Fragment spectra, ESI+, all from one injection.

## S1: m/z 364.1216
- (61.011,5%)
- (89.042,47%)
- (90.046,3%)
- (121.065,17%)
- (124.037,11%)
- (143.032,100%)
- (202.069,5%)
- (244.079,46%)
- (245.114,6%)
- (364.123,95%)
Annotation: C12H23NNaO10+; most likely C12H23NO10 as [M+Na]+. No structure assigned. (p = 0.93). Retention 15 s.
Fragment ions: 121.065 C8H9O+; 124.037 C4H7NNaO2+; 143.032 C4H8NaO4+; 202.069 C6H13NNaO5+ (C6H10O5 lost); 244.079 C8H15NNaO6+ (C4H8O4 lost); 364.123 precursor

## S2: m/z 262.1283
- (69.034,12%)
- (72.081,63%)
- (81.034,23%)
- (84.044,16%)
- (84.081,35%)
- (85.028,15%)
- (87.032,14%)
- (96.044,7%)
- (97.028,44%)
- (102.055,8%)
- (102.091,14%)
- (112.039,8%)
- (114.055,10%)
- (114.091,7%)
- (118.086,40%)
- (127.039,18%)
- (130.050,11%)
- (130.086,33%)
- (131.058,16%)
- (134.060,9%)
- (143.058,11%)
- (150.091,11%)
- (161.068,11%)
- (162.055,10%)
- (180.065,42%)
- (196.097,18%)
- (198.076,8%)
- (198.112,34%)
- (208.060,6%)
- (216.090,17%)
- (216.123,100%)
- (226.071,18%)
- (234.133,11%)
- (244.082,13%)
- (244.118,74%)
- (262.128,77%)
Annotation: The ion is C11H20NO6+. Class: Carboxylic acids and derivatives. (p = 1.00). Retention 17 s.
Fragment ions: 69.034 C4H5O+ (C7H15NO5 lost); 72.081 C4H10N+ (C7H10O6 lost); 81.034 C5H5O+ (C6H15NO5 lost); 84.044 C4H6NO+ (C7H14O5 lost); 84.081 C5H10N+ (C6H10O6 lost); 85.028 C4H5O2+ (C7H15NO4 lost); 96.044 C5H6NO+ (C6H14O5 lost); 97.028 C5H5O2+ (C6H15NO4 lost); 102.055 C4H8NO2+ (C7H12O4 lost); 102.091 C5H12NO+ (C6H8O5 lost); 112.039 C5H6NO2+ (C6H14O4 lost); 114.055 C5H8NO2+ (C6H12O4 lost); 114.091 C6H12NO+ (C5H8O5 lost); 118.086 C5H12NO2+ (C6H8O4 lost); 127.039 C6H7O3+ (C5H13NO3 lost); 130.050 C5H8NO3+ (C6H12O3 lost); 130.086 C6H12NO2+ (C5H8O4 lost); 134.060 C8H8NO+ (C3H12O5 lost); 150.091 C9H12NO+ (C2H8O5 lost); 162.055 C9H8NO2+ (C2H12O4 lost); 180.065 C9H10NO3+ (C2H10O3 lost); 196.097 C10H14NO3+ (CH6O3 lost); 198.076 C9H12NO4+ (C2H8O2 lost); 198.112 C10H16NO3+ (CH2O2 + H2O lost); 216.123 C10H18NO4+ (CH2O2 lost); 234.133 C10H20NO5+ (CO lost); 244.118 C11H18NO5+ (H2O lost); 262.128 precursor

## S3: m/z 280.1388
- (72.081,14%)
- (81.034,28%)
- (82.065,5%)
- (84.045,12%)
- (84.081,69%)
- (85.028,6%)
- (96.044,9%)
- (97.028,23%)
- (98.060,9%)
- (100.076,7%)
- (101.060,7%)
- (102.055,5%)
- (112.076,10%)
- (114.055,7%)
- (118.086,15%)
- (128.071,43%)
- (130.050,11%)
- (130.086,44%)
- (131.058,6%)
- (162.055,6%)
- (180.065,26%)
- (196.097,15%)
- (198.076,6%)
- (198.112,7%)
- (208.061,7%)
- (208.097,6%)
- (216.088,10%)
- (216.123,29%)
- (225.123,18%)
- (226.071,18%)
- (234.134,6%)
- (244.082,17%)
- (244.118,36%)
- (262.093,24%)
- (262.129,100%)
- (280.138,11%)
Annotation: C11H22NO7+; most likely C11H21NO7 as [M+H]+. No structure assigned. (p = 0.98). Retention 17 s.
Ranked candidates for C11H21NO7 [M+H]+: 14% CC(C)C(NCC(=O)C(O)C(O)C(O)CO)C(=O)O; 11% N-(1-Deoxy-1-fructosyl)valine, CC(C)C(NCC1(O)OC(CO)C(O)C1O)C(=O)O; 9% N-(1-deoxy-fructopyranos-1-yl)-valine betaine, CC(C)C(NCC1(O)OCC(O)C(O)C1O)C(=O)O; 66% something else
Fragment ions: 72.081 C4H10N+; 81.034 C5H5O+ (C6H17NO6 lost); 82.065 C5H8N+ (C6H14O7 lost); 84.045 C4H6NO+ (C7H16O6 lost); 84.081 C5H10N+ (C6H12O7 lost); 85.028 C4H5O2+ (C7H17NO5 lost); 96.044 C5H6NO+ (C6H16O6 lost); 97.028 C5H5O2+ (C6H17NO5 lost); 98.060 C5H8NO+ (C6H14O6 lost); 100.076 C5H10NO+ (C6H12O6 lost); 101.060 C5H9O2+ (C6H13NO5 lost); 102.055 C4H8NO2+ (C7H14O5 lost); 112.076 C6H10NO+ (C5H12O6 lost); 114.055 C5H8NO2+ (C6H14O5 lost); 118.086 C5H12NO2+ (C6H10O5 lost); 128.071 C6H10NO2+ (C5H12O5 lost); 130.050 C5H8NO3+ (C6H14O4 lost); 130.086 C6H12NO2+ (C5H10O5 lost); 162.055 C9H8NO2+ (C2H14O5 lost); 180.065 C9H10NO3+ (C2H12O4 lost); 196.097 C10H14NO3+ (CH8O4 lost); 198.076 C9H12NO4+ (C2H10O3 lost); 198.112 C10H16NO3+ (CH6O4 lost); 208.097 C11H14NO3+ (H8O4 lost); 216.123 C10H18NO4+ (CH2O2 + H2O lost); 234.134 C10H20NO5+ (CH2O2 lost); 244.118 C11H18NO5+ (2 H2O lost); 262.129 C11H20NO6+ (H2O lost); 280.138 precursor

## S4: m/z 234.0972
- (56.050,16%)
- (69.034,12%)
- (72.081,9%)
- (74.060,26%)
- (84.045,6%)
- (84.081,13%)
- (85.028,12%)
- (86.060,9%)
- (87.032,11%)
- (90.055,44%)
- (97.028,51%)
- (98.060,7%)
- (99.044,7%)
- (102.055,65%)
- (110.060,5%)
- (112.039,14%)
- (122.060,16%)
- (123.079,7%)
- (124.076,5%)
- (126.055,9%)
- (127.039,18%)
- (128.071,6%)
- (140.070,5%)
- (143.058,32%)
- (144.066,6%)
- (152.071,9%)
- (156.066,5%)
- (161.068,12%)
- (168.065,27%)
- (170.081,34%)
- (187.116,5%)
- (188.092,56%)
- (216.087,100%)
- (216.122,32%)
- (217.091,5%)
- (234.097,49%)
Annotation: The ion is C9H16NO6+. Class: Carboxylic acids and derivatives. (p = 1.00). Retention 17 s.
Fragment ions: 56.050 C3H6N+ (C6H10O6 lost); 69.034 C4H5O+ (C5H11NO5 lost); 72.081 C4H10N+ (C5H6O6 lost); 74.060 C3H8NO+ (C6H8O5 lost); 84.045 C4H6NO+ (C5H10O5 lost); 84.081 C5H10N+ (C4H6O6 lost); 85.028 C4H5O2+ (C5H11NO4 lost); 86.060 C4H8NO+ (C5H8O5 lost); 90.055 C3H8NO2+ (C6H8O4 lost); 97.028 C5H5O2+ (C4H11NO4 lost); 98.060 C5H8NO+ (C4H8O5 lost); 99.044 C5H7O2+ (C4H9NO4 lost); 102.055 C4H8NO2+ (C5H8O4 lost); 110.060 C6H8NO+ (C3H8O5 lost); 112.039 C5H6NO2+ (C4H10O4 lost); 122.060 C7H8NO+ (C2H8O5 lost); 124.076 C7H10NO+ (C2H6O5 lost); 126.055 C6H8NO2+ (C3H8O4 lost); 127.039 C6H7O3+ (C3H9NO3 lost); 128.071 C6H10NO2+ (C3H6O4 lost); 140.070 C7H10NO2+ (C2H6O4 lost); 144.066 C6H10NO3+ (C3H6O3 lost); 152.071 C8H10NO2+ (CH6O4 lost); 156.066 C7H10NO3+ (C2H6O3 lost); 168.065 C8H10NO3+ (CH6O3 lost); 170.081 C8H12NO3+ (CH2O2 + H2O lost); 188.092 C8H14NO4+ (CH2O2 lost); 216.087 C9H14NO5+ (H2O lost); 234.097 precursor

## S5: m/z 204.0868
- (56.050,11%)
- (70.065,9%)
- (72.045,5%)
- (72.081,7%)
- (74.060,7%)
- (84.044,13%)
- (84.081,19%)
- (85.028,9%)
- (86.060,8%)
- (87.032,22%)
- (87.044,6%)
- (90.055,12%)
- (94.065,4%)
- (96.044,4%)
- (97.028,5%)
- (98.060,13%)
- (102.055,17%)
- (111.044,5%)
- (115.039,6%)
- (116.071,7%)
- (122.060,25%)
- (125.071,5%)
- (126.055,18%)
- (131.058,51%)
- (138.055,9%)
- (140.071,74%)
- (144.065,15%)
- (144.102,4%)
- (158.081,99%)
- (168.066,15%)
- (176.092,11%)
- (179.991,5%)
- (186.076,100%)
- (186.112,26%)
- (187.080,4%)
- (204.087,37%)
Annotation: The ion is C8H14NO5+. (p = 1.00). Retention 18 s.
Fragment ions: 56.050 C3H6N+ (C5H8O5 lost); 70.065 C4H8N+ (C4H6O5 lost); 72.045 C3H6NO+ (C5H8O4 lost); 72.081 C4H10N+ (C4H4O5 lost); 74.060 C3H8NO+ (C5H6O4 lost); 84.044 C4H6NO+ (C4H8O4 lost); 84.081 C5H10N+ (C3H4O5 lost); 85.028 C4H5O2+ (C4H9NO3 lost); 86.060 C4H8NO+ (C4H6O4 lost); 87.044 C4H7O2+ (C4H7NO3 lost); 90.055 C3H8NO2+ (C5H6O3 lost); 94.065 C6H8N+ (C2H6O5 lost); 96.044 C5H6NO+ (C3H8O4 lost); 97.028 C5H5O2+ (C3H9NO3 lost); 98.060 C5H8NO+ (C3H6O4 lost); 102.055 C4H8NO2+ (C4H6O3 lost); 111.044 C6H7O2+ (C2H7NO3 lost); 115.039 C5H7O3+ (C3H7NO2 lost); 116.071 C5H10NO2+ (C3H4O3 lost); 122.060 C7H8NO+ (CH6O4 lost); 126.055 C6H8NO2+ (C2H6O3 lost); 138.055 C7H8NO2+ (CH6O3 lost); 140.071 C7H10NO2+ (CH2O2 + H2O lost); 144.065 C6H10NO3+ (C2H4O2 lost); 158.081 C7H12NO3+ (CH2O2 lost); 168.066 C8H10NO3+ (2 H2O lost); 176.092 C7H14NO4+ (CO lost); 186.076 C8H12NO4+ (H2O lost); 204.087 precursor

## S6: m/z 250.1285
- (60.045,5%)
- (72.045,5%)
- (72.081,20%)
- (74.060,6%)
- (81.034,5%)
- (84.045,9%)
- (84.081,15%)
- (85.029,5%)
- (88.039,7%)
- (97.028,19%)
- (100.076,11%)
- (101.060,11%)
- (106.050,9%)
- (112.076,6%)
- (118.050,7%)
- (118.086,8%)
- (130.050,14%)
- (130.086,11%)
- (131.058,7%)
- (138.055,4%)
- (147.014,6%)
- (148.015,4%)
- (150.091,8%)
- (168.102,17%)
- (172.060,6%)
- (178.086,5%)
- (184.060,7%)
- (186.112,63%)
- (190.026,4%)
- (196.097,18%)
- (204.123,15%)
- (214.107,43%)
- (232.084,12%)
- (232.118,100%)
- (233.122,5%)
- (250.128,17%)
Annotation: C10H20NO6+; most likely C10H19NO6 as [M+H]+. No structure assigned. (p = 0.91). Retention 18 s.
Ranked candidates for C10H19NO6 [M+H]+: 12% CC(C)C(NCC1(O)OCC(O)C1O)C(=O)O (in silico); 8% CC(C)C(NCC(=O)C(O)C(O)CO)C(=O)O; 80% something else
Fragment ions: 60.045 C2H6NO+ (C8H14O5 lost); 72.045 C3H6NO+ (C7H14O5 lost); 72.081 C4H10N+ (C6H10O6 lost); 74.060 C3H8NO+ (C7H12O5 lost); 81.034 C5H5O+ (C5H15NO5 lost); 84.045 C4H6NO+ (C6H14O5 lost); 84.081 C5H10N+ (C5H10O6 lost); 85.029 C4H5O2+ (C6H15NO4 lost); 88.039 C3H6NO2+ (C7H14O4 lost); 97.028 C5H5O2+ (C5H15NO4 lost); 100.076 C5H10NO+ (C5H10O5 lost); 101.060 C5H9O2+ (C5H11NO4 lost); 106.050 C3H8NO3+ (C7H12O3 lost); 112.076 C6H10NO+ (C4H10O5 lost); 118.050 C4H8NO3+ (C6H12O3 lost); 118.086 C5H12NO2+ (C5H8O4 lost); 130.050 C5H8NO3+ (C5H12O3 lost); 130.086 C6H12NO2+ (C4H8O4 lost); 138.055 C7H8NO2+ (C3H12O4 lost); 150.091 C9H12NO+ (CH8O5 lost); 168.102 C9H14NO2+ (CH6O4 lost); 172.060 C7H10NO4+ (C3H10O2 lost); 178.086 C10H12NO2+ (H8O4 lost); 184.060 C8H10NO4+ (C2H10O2 lost); 186.112 C9H16NO3+ (CH2O2 + H2O lost); 196.097 C10H14NO3+ (3 H2O lost); 204.123 C9H18NO4+ (CH2O2 lost); 214.107 C10H16NO4+ (2 H2O lost); 232.118 C10H18NO5+ (H2O lost); 250.128 precursor

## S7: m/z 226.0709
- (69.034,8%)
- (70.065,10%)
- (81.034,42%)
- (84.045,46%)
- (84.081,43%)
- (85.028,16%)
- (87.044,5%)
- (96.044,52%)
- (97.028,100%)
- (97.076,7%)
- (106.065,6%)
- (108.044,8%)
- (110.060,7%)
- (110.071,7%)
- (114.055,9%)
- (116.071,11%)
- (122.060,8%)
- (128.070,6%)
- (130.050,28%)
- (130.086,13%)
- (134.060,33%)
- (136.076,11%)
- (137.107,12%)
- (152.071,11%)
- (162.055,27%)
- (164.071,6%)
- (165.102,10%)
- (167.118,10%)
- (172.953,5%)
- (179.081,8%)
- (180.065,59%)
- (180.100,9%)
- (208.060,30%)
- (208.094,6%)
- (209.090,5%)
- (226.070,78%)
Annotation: The ion is C10H12NO5+. Class: Carboxylic acids and derivatives. (p = 1.00). Retention 19 s.
Fragment ions: 69.034 C4H5O+ (C6H7NO4 lost); 70.065 C4H8N+ (C6H4O5 lost); 81.034 C5H5O+ (C5H7NO4 lost); 84.045 C4H6NO+ (C6H6O4 lost); 85.028 C4H5O2+ (C6H7NO3 lost); 87.044 C4H7O2+ (C6H5NO3 lost); 96.044 C5H6NO+ (C5H6O4 lost); 97.028 C5H5O2+ (C5H7NO3 lost); 106.065 C7H8N+ (C3H4O5 lost); 108.044 C6H6NO+ (C4H6O4 lost); 110.060 C6H8NO+ (C4H4O4 lost); 114.055 C5H8NO2+ (C5H4O3 lost); 122.060 C7H8NO+ (C3H4O4 lost); 128.070 C6H10NO2+ (C4H2O3 lost); 130.050 C5H8NO3+ (C5H4O2 lost); 134.060 C8H8NO+ (C2H4O4 lost); 136.076 C8H10NO+ (C2H2O4 lost); 152.071 C8H10NO2+ (C2H2O3 lost); 162.055 C9H8NO2+ (CH2O2 + H2O lost); 164.071 C9H10NO2+ (CH2O3 lost); 180.065 C9H10NO3+ (CH2O2 lost); 208.060 C10H10NO4+ (H2O lost); 226.070 precursor

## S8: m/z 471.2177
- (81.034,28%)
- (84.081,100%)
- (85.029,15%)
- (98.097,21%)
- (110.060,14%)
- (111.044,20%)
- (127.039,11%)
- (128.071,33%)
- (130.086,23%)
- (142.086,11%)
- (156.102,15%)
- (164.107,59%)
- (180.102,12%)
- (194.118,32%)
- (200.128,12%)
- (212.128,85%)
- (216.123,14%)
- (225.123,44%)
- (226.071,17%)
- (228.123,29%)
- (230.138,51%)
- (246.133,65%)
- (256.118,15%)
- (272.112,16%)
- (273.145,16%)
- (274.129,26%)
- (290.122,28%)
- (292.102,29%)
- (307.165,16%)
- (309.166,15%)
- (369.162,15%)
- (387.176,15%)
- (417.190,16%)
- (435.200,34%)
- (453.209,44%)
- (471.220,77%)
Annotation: C18H35N2O12+; most likely C18H34N2O12 as [M+H]+. No structure assigned. (p = 0.92). Retention 19 s.
Ranked candidates for C18H34N2O12 [M+H]+: 44% O=C(O)C(CCCCNCC(=O)C(O)C(O)C(O)CO)NCC(=O)C(O)C(O)C(O)CO; 11% NC(CCCCNCC(=O)C(O)C(OC1OC(CO)C(O)C(O)C1O)C(O)CO)C(=O)O; 7% NC(CCCCNCC1(O)OCC(O)C(OC2OC(CO)C(O)C(O)C2O)C1O)C(=O)O; 38% something else
Fragment ions: 81.034 C5H5O+; 84.081 C5H10N+; 85.029 C4H5O2+; 98.097 C6H12N+; 110.060 C6H8NO+; 111.044 C6H7O2+; 127.039 C6H7O3+; 128.071 C6H10NO2+; 130.086 C6H12NO2+; 142.086 C7H12NO2+; 156.102 C8H14NO2+; 164.107 C10H14NO+; 180.102 C10H14NO2+; 194.118 C11H16NO2+; 200.128 C10H18NO3+; 212.128 C11H18NO3+; 216.123 C10H18NO4+; 225.123 C11H17N2O3+; 226.071 C10H12NO5+; 228.123 C11H18NO4+; 230.138 C11H20NO4+; 246.133 C11H20NO5+; 256.118 C12H18NO5+; 273.145 C12H21N2O5+ (C6H14O7 lost); 274.129 C12H20NO6+ (C6H15NO6 lost); 290.122 C12H20NO7+ (C6H15NO5 lost); 292.102 C11H18NO8+ (C7H17NO4 lost); 307.165 C16H23N2O4+ (C2H12O8 lost); 309.166 C12H25N2O7+ (C6H10O5 lost); 387.176 C17H27N2O8+ (CH8O4 lost); 453.209 C18H33N2O11+ (H2O lost); 471.220 precursor

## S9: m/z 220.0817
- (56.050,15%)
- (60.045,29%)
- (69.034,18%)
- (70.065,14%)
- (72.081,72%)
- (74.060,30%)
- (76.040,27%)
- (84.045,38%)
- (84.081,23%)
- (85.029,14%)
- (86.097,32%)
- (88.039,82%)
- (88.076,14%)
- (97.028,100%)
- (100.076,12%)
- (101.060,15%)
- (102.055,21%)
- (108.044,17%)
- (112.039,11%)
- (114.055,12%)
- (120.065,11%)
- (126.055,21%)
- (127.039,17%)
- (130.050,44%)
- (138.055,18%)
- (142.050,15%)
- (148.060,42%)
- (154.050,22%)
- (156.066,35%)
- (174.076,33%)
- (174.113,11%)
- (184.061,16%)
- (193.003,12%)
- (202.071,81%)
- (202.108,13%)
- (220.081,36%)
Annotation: The ion is C8H14NO6+. (p = 1.00). Retention 19 s.
Fragment ions: 56.050 C3H6N+ (C5H8O6 lost); 60.045 C2H6NO+ (C6H8O5 lost); 69.034 C4H5O+ (C4H9NO5 lost); 70.065 C4H8N+ (C4H6O6 lost); 72.081 C4H10N+ (C4H4O6 lost); 74.060 C3H8NO+ (C5H6O5 lost); 76.040 C2H6NO2+ (C6H8O4 lost); 84.045 C4H6NO+ (C4H8O5 lost); 84.081 C5H10N+ (C3H4O6 lost); 85.029 C4H5O2+ (C4H9NO4 lost); 86.097 C5H12N+ (C3H2O6 lost); 88.039 C3H6NO2+ (C5H8O4 lost); 88.076 C4H10NO+ (C4H4O5 lost); 97.028 C5H5O2+ (C3H9NO4 lost); 100.076 C5H10NO+ (C3H4O5 lost); 101.060 C5H9O2+ (C3H5NO4 lost); 102.055 C4H8NO2+ (C4H6O4 lost); 108.044 C6H6NO+ (C2H8O5 lost); 112.039 C5H6NO2+ (C3H8O4 lost); 114.055 C5H8NO2+ (C3H6O4 lost); 120.065 C4H10NO3+ (C4H4O3 lost); 126.055 C6H8NO2+ (C2H6O4 lost); 127.039 C6H7O3+ (C2H7NO3 lost); 130.050 C5H8NO3+ (C3H6O3 lost); 138.055 C7H8NO2+ (CH6O4 lost); 142.050 C6H8NO3+ (C2H6O3 lost); 148.060 C5H10NO4+ (C3H4O2 lost); 154.050 C7H8NO3+ (CH6O3 lost); 156.066 C7H10NO3+ (CH2O2 + H2O lost); 174.076 C7H12NO4+ (CH2O2 lost); 184.061 C8H10NO4+ (2 H2O lost); 202.071 C8H12NO5+ (H2O lost); 220.081 precursor

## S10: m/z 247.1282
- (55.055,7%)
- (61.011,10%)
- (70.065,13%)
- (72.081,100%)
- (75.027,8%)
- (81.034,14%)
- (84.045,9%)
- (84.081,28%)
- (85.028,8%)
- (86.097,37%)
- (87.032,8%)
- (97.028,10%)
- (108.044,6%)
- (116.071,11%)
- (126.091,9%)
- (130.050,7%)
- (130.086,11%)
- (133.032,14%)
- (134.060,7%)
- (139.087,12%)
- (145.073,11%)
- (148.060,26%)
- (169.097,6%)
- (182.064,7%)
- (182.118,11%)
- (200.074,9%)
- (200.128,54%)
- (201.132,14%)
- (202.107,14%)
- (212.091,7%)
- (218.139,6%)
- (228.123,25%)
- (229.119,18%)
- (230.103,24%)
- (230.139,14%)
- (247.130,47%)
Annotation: The ion is C10H19N2O5+. Class: Carboxylic acids and derivatives. (p = 1.00). Retention 20 s.
Fragment ions: 55.055 C4H7+ (C6H12N2O5 lost); 70.065 C4H8N+ (C6H11NO5 lost); 72.081 C4H10N+ (C6H9NO5 lost); 81.034 C5H5O+ (C5H14N2O4 lost); 84.045 C4H6NO+ (C6H13NO4 lost); 84.081 C5H10N+ (C5H9NO5 lost); 85.028 C4H5O2+ (C6H14N2O3 lost); 86.097 C5H12N+ (C5H7NO5 lost); 97.028 C5H5O2+ (C5H14N2O3 lost); 108.044 C6H6NO+ (C4H13NO4 lost); 116.071 C5H10NO2+ (C5H9NO3 lost); 126.091 C7H12NO+ (C3H7NO4 lost); 130.050 C5H8NO3+ (C5H11NO2 lost); 130.086 C6H12NO2+ (C4H7NO3 lost); 134.060 C8H8NO+ (C2H11NO4 lost); 139.087 C7H11N2O+ (C3H8O4 lost); 148.060 C5H10NO4+ (C5H9NO lost); 169.097 C8H13N2O2+ (C2H6O3 lost); 202.107 C9H16NO4+ (CH3NO lost); 212.091 C10H14NO4+ (H2O + NH3 lost); 229.119 C10H17N2O4+ (H2O lost); 230.103 C10H16NO5+ (NH3 lost); 247.130 precursor

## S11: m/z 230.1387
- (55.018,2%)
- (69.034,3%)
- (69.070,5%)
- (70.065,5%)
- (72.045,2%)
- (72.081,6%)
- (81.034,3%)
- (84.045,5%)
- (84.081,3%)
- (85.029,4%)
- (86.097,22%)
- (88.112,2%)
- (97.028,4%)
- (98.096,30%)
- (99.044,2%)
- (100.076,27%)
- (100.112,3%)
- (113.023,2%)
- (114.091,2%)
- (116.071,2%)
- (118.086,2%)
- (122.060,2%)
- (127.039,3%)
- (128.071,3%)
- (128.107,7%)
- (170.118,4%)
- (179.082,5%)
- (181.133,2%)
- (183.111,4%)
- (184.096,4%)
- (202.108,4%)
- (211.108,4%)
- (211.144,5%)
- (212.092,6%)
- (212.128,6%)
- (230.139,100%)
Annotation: The ion is C11H20NO4+. (p = 1.00) Possibly an in-source product of S8. Retention 21 s.
Fragment ions: 55.018 C3H3O+ (C8H17NO3 lost); 69.034 C4H5O+ (C7H15NO3 lost); 69.070 C5H9+ (C6H11NO4 lost); 70.065 C4H8N+ (C7H12O4 lost); 72.045 C3H6NO+ (C8H14O3 lost); 72.081 C4H10N+ (C7H10O4 lost); 81.034 C5H5O+ (C6H15NO3 lost); 84.045 C4H6NO+ (C7H14O3 lost); 84.081 C5H10N+ (C6H10O4 lost); 85.029 C4H5O2+ (C7H15NO2 lost); 86.097 C5H12N+ (C6H8O4 lost); 88.112 C5H14N+ (C6H6O4 lost); 97.028 C5H5O2+ (C6H15NO2 lost); 98.096 C6H12N+ (C5H8O4 lost); 99.044 C5H7O2+ (C6H13NO2 lost); 100.076 C5H10NO+ (C6H10O3 lost); 100.112 C6H14N+ (C5H6O4 lost); 113.023 C5H5O3+ (C6H15NO lost); 114.091 C6H12NO+ (C5H8O3 lost); 116.071 C5H10NO2+ (C6H10O2 lost); 118.086 C5H12NO2+ (C6H8O2 lost); 122.060 C7H8NO+ (C4H12O3 lost); 127.039 C6H7O3+ (C5H13NO lost); 128.071 C6H10NO2+ (C5H10O2 lost); 128.107 C7H14NO+ (C4H6O3 lost); 170.118 C9H16NO2+ (C2H4O2 lost); 184.096 C9H14NO3+ (C2H6O lost); 202.108 C9H16NO4+ (C2H4 lost); 212.128 C11H18NO3+ (H2O lost); 230.139 precursor

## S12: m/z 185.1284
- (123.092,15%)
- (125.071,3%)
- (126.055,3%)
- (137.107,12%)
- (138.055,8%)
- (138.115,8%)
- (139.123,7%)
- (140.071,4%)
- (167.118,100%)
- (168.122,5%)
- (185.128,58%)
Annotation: The ion is C9H17N2O2+. (p = 1.00). Retention 21 s.
Fragment ions: 123.092 C7H11N2+ (C2H6O2 lost); 137.107 C8H13N2+ (CH4O2 lost); 139.123 C8H15N2+ (CH2O2 lost); 167.118 C9H15N2O+ (H2O lost); 185.128 precursor

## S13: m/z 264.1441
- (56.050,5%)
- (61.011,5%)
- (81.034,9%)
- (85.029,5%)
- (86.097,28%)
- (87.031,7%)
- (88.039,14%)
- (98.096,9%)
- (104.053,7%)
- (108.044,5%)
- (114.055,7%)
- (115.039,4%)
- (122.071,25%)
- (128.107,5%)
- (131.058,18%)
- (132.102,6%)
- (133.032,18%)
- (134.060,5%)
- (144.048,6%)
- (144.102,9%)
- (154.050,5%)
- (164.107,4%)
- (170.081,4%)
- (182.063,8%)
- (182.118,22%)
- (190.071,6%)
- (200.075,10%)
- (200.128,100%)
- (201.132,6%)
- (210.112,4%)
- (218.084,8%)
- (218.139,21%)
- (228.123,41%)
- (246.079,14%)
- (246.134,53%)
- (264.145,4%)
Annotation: C11H22NO6+; most likely C11H21NO6 as [M+H]+. No structure assigned. Class: Carboxylic acids and derivatives. (p = 0.97). Retention 21 s.
Ranked candidates for C11H21NO6 [M+H]+: 19% CC(C)CC(NCC(=O)C(O)C(O)CO)C(=O)O; 6% CC(C)CC(NCC1(O)OCC(O)C1O)C(=O)O (in silico); 75% something else
Fragment ions: 56.050 C3H6N+; 81.034 C5H5O+ (C6H17NO5 lost); 85.029 C4H5O2+ (C7H17NO4 lost); 86.097 C5H12N+ (C6H10O6 lost); 88.039 C3H6NO2+ (C8H16O4 lost); 98.096 C6H12N+ (C5H10O6 lost); 108.044 C6H6NO+ (C5H16O5 lost); 114.055 C5H8NO2+ (C6H14O4 lost); 128.107 C7H14NO+ (C4H8O5 lost); 132.102 C6H14NO2+ (C5H8O4 lost); 134.060 C8H8NO+ (C3H14O5 lost); 144.102 C7H14NO2+ (C4H8O4 lost); 170.081 C8H12NO3+ (C3H10O3 lost); 182.118 C10H16NO2+ (CH6O4 lost); 190.071 C7H12NO5+ (C4H10O lost); 200.128 C10H18NO3+ (CH2O2 + H2O lost); 218.139 C10H20NO4+ (CH2O2 lost); 228.123 C11H18NO4+ (2 H2O lost); 246.134 C11H20NO5+ (H2O lost); 264.145 precursor

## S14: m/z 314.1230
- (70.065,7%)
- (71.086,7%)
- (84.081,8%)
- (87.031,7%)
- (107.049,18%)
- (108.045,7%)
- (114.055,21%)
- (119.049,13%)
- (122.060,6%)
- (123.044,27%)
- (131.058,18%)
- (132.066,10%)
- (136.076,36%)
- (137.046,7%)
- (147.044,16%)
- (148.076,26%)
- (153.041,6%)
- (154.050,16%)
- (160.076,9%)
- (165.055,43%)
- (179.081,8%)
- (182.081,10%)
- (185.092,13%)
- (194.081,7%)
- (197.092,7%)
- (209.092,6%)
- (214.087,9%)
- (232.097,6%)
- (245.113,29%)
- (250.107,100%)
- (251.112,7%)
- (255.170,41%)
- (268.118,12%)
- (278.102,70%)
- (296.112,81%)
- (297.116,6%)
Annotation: C14H20NO7+; most likely C14H19NO7 as [M+H]+. No structure assigned. Class: Carboxylic acids and derivatives. (p = 0.97). Retention 22 s.
Ranked candidates for C14H19NO7 [M+H]+: 13% O=C(O)C(Cc1ccc(O)cc1)NCC1(O)OCC(O)C1O (in silico); 6% O=C(O)C(Cc1ccc(O)cc1)NCC(=O)C(O)C(O)CO (in silico); 81% something else
Fragment ions: 70.065 C4H8N+; 71.086 C5H11+; 84.081 C5H10N+; 107.049 C7H7O+; 108.045 C6H6NO+; 114.055 C5H8NO2+; 119.049 C8H7O+ (C6H13NO6 lost); 122.060 C7H8NO+ (C7H12O6 lost); 123.044 C7H7O2+ (C7H13NO5 lost); 132.066 C5H10NO3+ (C9H10O4 lost); 136.076 C8H10NO+ (C6H10O6 lost); 147.044 C9H7O2+ (C5H13NO5 lost); 148.076 C9H10NO+ (C5H10O6 lost); 154.050 C7H8NO3+ (C7H12O4 lost); 160.076 C10H10NO+ (C4H10O6 lost); 165.055 C9H9O3+ (C5H11NO4 lost); 182.081 C9H12NO3+ (C5H8O4 lost); 194.081 C10H12NO3+ (C4H8O4 lost); 214.087 C13H12NO2+ (CH8O5 lost); 232.097 C13H14NO3+ (CH6O4 lost); 250.107 C13H16NO4+ (CH2O2 + H2O lost); 268.118 C13H18NO5+ (CH2O2 lost); 278.102 C14H16NO5+ (2 H2O lost); 296.112 C14H18NO6+ (H2O lost)

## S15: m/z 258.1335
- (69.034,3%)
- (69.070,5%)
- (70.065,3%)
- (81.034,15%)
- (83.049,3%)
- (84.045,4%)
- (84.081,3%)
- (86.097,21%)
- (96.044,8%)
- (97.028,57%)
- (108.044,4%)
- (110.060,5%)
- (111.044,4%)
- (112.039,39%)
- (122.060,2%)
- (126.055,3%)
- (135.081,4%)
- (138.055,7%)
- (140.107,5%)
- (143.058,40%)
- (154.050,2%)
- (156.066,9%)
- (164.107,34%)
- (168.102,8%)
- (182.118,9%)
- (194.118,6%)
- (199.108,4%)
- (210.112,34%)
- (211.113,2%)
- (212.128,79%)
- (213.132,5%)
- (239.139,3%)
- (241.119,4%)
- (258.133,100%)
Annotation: The ion is C12H20NO5+. (p = 0.99). Retention 22 s.
Fragment ions: 69.070 C5H9+ (C7H11NO5 lost); 81.034 C5H5O+ (C7H15NO4 lost); 84.045 C4H6NO+ (C8H14O4 lost); 86.097 C5H12N+ (C7H8O5 lost); 96.044 C5H6NO+ (C7H14O4 lost); 97.028 C5H5O2+ (C7H15NO3 lost); 108.044 C6H6NO+ (C6H14O4 lost); 110.060 C6H8NO+ (C6H12O4 lost); 111.044 C6H7O2+ (C6H13NO3 lost); 112.039 C5H6NO2+ (C7H14O3 lost); 135.081 C9H11O+ (C3H9NO4 lost); 138.055 C7H8NO2+ (C5H12O3 lost); 140.107 C8H14NO+ (C4H6O4 lost); 156.066 C7H10NO3+ (C5H10O2 lost); 164.107 C10H14NO+ (C2H6O4 lost); 168.102 C9H14NO2+ (C3H6O3 lost); 182.118 C10H16NO2+ (C2H4O3 lost); 194.118 C11H16NO2+ (CH2O2 + H2O lost); 210.112 C11H16NO3+ (CH4O2 lost); 212.128 C11H18NO3+ (CH2O2 lost); 258.133 precursor

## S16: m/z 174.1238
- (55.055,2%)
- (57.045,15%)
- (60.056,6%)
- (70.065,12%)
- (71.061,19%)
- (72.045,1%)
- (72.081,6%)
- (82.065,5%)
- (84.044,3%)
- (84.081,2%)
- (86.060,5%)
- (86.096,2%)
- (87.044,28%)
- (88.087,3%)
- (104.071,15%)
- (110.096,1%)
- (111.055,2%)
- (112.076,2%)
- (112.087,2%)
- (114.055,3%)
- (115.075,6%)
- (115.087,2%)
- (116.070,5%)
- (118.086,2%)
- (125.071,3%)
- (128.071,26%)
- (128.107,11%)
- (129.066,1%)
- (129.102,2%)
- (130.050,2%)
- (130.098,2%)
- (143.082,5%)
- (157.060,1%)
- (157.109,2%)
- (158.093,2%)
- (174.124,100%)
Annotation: C7H16N3O2+; most likely C7H15N3O2 as [M+H]+. No structure assigned. Class: Carboxylic acids and derivatives. (p = 0.93). Retention 23 s.
Ranked candidates for C7H15N3O2 [M+H]+: 22% CN=C(NC)NCCCC(=O)O (in silico); 78% something else
Fragment ions: 55.055 C4H7+ (C3H9N3O2 lost); 57.045 C2H5N2+ (C5H11NO2 lost); 70.065 C4H8N+ (C3H8N2O2 lost); 71.061 C3H7N2+ (C4H9NO2 lost); 72.045 C3H6NO+ (C4H10N2O lost); 72.081 C4H10N+ (C3H6N2O2 lost); 82.065 C5H8N+ (C2H8N2O2 lost); 84.044 C4H6NO+ (C3H10N2O lost); 84.081 C5H10N+ (C2H6N2O2 lost); 86.060 C4H8NO+ (C3H8N2O lost); 86.096 C5H12N+ (C2H4N2O2 lost); 87.044 C4H7O2+ (C3H9N3 lost); 88.087 C3H10N3+ (C4H6O2 lost); 104.071 C4H10NO2+ (C3H6N2 lost); 111.055 C5H7N2O+ (C2H9NO lost); 112.076 C6H10NO+ (CH6N2O lost); 112.087 C5H10N3+ (C2H6O2 lost); 114.055 C5H8NO2+ (C2H8N2 lost); 115.075 C6H11O2+ (CH5N3 lost); 115.087 C5H11N2O+ (C2H5NO lost); 116.070 C5H10NO2+ (C2H6N2 lost); 118.086 C5H12NO2+ (C2H4N2 lost); 125.071 C6H9N2O+ (CH7NO lost); 128.071 C6H10NO2+ (CH6N2 lost); 129.066 C5H9N2O2+ (C2H7N lost); 129.102 C6H13N2O+ (CH3NO lost); 130.098 C5H12N3O+ (C2H4O lost); 143.082 C6H11N2O2+ (CH5N lost); 158.093 C6H12N3O2+ (CH4 lost); 174.124 precursor

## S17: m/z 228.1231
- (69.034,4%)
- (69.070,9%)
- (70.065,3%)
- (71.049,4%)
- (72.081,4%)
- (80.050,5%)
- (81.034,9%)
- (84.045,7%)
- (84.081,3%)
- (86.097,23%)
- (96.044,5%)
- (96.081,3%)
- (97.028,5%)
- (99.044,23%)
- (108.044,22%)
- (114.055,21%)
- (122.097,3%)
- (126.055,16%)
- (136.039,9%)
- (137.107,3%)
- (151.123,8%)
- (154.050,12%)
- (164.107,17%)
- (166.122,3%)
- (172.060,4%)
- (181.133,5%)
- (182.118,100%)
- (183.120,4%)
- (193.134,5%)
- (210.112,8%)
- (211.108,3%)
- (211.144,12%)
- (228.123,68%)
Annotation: The ion is C11H18NO4+. (p = 1.00) May be an in-source fragment of S13. Retention 24 s.
Fragment ions: 69.070 C5H9+ (C6H9NO4 lost); 71.049 C4H7O+ (C7H11NO3 lost); 80.050 C5H6N+ (C6H12O4 lost); 81.034 C5H5O+ (C6H13NO3 lost); 84.045 C4H6NO+ (C7H12O3 lost); 86.097 C5H12N+ (C6H6O4 lost); 96.044 C5H6NO+ (C6H12O3 lost); 97.028 C5H5O2+ (C6H13NO2 lost); 99.044 C5H7O2+ (C6H11NO2 lost); 108.044 C6H6NO+ (C5H12O3 lost); 114.055 C5H8NO2+ (C6H10O2 lost); 126.055 C6H8NO2+ (C5H10O2 lost); 154.050 C7H8NO3+ (C4H10O lost); 164.107 C10H14NO+ (CH2O2 + H2O lost); 172.060 C7H10NO4+ (C4H8 lost); 182.118 C10H16NO2+ (CH2O2 lost); 210.112 C11H16NO3+ (H2O lost); 228.123 precursor

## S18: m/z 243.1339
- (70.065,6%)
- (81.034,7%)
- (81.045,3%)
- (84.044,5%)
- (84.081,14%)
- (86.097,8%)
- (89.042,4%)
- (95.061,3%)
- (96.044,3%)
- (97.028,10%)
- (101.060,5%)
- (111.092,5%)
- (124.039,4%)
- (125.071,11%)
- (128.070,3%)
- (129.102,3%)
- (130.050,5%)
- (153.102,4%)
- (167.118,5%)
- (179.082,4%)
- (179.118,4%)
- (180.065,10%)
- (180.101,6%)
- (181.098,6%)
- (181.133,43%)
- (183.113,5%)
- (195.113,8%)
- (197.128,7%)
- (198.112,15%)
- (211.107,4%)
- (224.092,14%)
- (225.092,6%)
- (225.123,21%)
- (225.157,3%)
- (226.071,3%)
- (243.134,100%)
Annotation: The ion is C11H19N2O4+. (p = 0.98). Retention 24 s.
Fragment ions: 70.065 C4H8N+ (C7H11NO4 lost); 81.034 C5H5O+ (C6H14N2O3 lost); 81.045 C4H5N2+ (C7H14O4 lost); 84.044 C4H6NO+ (C7H13NO3 lost); 84.081 C5H10N+ (C6H9NO4 lost); 86.097 C5H12N+ (C6H7NO4 lost); 95.061 C5H7N2+ (C6H12O4 lost); 96.044 C5H6NO+ (C6H13NO3 lost); 97.028 C5H5O2+ (C6H14N2O2 lost); 101.060 C5H9O2+ (C6H10N2O2 lost); 111.092 C6H11N2+ (C5H8O4 lost); 124.039 C6H6NO2+ (C5H13NO2 lost); 125.071 C6H9N2O+ (C5H10O3 lost); 128.070 C6H10NO2+ (C5H9NO2 lost); 129.102 C6H13N2O+ (C5H6O3 lost); 130.050 C5H8NO3+ (C6H11NO lost); 153.102 C8H13N2O+ (C3H6O3 lost); 167.118 C9H15N2O+ (C2H4O3 lost); 179.082 C9H11N2O2+ (C2H8O2 lost); 179.118 C10H15N2O+ (CH2O2 + H2O lost); 180.065 C9H10NO3+ (C2H9NO lost); 180.101 C10H14NO2+ (CH5NO2 lost); 181.098 C9H13N2O2+ (C2H6O2 lost); 181.133 C10H17N2O+ (CH2O3 lost); 183.113 C9H15N2O2+ (C2H4O2 lost); 195.113 C10H15N2O2+ (CH4O2 lost); 197.128 C10H17N2O2+ (CH2O2 lost); 198.112 C10H16NO3+ (CH3NO lost); 211.107 C10H15N2O3+ (CH4O lost); 225.123 C11H17N2O3+ (H2O lost); 243.134 precursor

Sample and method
Organism: Mus musculus
MS platform: Q Exactive
Strain: C57BL/6N
Material: stool
Sleep: sleep deprivation
Method: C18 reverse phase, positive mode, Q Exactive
Latitude and longitude as deposited: 42.06 N, 87.67 W
Extract: methanol-water (1:1)
Treatment: MV
Time: necropsy
Project: ONR Primary - Stool
Keywords: sleep, GNPS, ONR, Stool, Metabolomics
Repository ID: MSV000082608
